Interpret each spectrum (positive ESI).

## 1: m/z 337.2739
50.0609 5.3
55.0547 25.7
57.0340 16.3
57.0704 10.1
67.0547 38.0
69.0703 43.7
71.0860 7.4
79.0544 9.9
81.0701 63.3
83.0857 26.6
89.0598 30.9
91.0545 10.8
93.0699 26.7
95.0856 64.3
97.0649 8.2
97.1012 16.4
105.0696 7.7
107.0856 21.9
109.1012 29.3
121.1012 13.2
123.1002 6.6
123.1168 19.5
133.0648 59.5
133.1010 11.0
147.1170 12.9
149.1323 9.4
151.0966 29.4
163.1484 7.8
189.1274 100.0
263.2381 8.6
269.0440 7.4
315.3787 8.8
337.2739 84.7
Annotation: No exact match. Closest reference: MG 18:1 ([M+H-H2O]+ 339.2894), shifted by -2.0157 (-H2). Ion formula C21H37O3+. The scaffold is a hypothesis. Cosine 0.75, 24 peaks. Observed at 6.1 min.
Assigned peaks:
m/z 55.0547 C4H7+
m/z 57.0340 C3H5O+
m/z 57.0704 C4H9+
m/z 67.0547 C5H7+
m/z 69.0703 C5H9+
m/z 71.0860 C5H11+
m/z 79.0544 C6H7+
m/z 81.0701 C6H9+
m/z 83.0857 C6H11+
m/z 91.0545 C7H7+
m/z 93.0699 C7H9+
m/z 95.0856 C7H11+
m/z 97.0649 C6H9O+
m/z 97.1012 C7H13+
m/z 105.0696 C8H9+
m/z 107.0856 C8H11+
m/z 109.1012 C8H13+
m/z 121.1012 C9H13+
m/z 123.1168 C9H15+
m/z 133.1010 C10H13+
m/z 147.1170 C11H15+
m/z 149.1323 C11H17+
m/z 163.1484 C12H19+
m/z 263.2381 C18H31O+ loss of C3H6O2
m/z 337.2739 precursor

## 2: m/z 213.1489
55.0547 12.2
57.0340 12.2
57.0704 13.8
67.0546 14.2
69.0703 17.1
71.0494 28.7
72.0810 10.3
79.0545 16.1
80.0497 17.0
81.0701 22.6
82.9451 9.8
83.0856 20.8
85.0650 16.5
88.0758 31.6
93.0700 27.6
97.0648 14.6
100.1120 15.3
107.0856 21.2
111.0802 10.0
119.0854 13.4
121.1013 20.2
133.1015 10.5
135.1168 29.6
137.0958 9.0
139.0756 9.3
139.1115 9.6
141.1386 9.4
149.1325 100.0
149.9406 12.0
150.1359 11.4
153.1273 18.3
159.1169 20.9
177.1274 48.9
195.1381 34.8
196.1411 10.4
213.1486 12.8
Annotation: C12H21O3+; most likely C12H20O3 as [M+H]+. No structure assigned. (p = 0.91). Observed at 5.7 min.
Assigned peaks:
m/z 55.0547 C4H7+
m/z 57.0340 C3H5O+
m/z 57.0704 C4H9+
m/z 67.0546 C5H7+
m/z 69.0703 C5H9+
m/z 71.0494 C4H7O+
m/z 79.0545 C6H7+
m/z 81.0701 C6H9+
m/z 83.0856 C6H11+
m/z 85.0650 C5H9O+
m/z 93.0700 C7H9+
m/z 97.0648 C6H9O+
m/z 107.0856 C8H11+
m/z 111.0802 C7H11O+
m/z 119.0854 C9H11+ loss of C3H10O3
m/z 121.1013 C9H13+ loss of C3H8O3
m/z 133.1015 C10H13+ loss of C2H8O3
m/z 135.1168 C10H15+ loss of C2H6O3
m/z 137.0958 C9H13O+ loss of C3H8O2
m/z 139.0756 C8H11O2+ loss of C4H10O
m/z 139.1115 C9H15O+ loss of C3H6O2
m/z 149.1325 C11H17+ loss of CH2O2 + H2O
m/z 153.1273 C10H17O+ loss of C2H4O2
m/z 159.1169 C12H15+ loss of 3 H2O
m/z 177.1274 C12H17O+ loss of 2 H2O
m/z 195.1381 C12H19O2+ loss of H2O
m/z 213.1486 precursor

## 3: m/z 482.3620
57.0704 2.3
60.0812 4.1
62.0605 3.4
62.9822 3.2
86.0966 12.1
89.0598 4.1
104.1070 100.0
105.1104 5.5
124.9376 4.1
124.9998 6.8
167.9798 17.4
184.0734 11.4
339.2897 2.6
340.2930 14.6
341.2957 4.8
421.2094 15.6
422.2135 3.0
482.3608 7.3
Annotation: Tentative: LPC O-16:0 (C24H52NO6P, [M+H]+). Class: ether lysophosphatidylcholine. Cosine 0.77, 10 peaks. Observed at 5.2 min.
Assigned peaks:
m/z 57.0704 C4H9+
m/z 60.0812 C3H10N+
m/z 86.0966 C5H12N+
m/z 104.1070 C5H14NO+
m/z 124.9998 C2H6O4P+
m/z 184.0734 C5H15NO4P+
m/z 482.3608 precursor

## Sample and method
Organism: Homo sapiens
Acquired on: Q Exactive
Study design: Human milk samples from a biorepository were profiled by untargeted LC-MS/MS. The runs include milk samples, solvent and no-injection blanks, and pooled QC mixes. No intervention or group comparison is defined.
Run details: material: human milk
Keywords: Human milk, Breastmilk
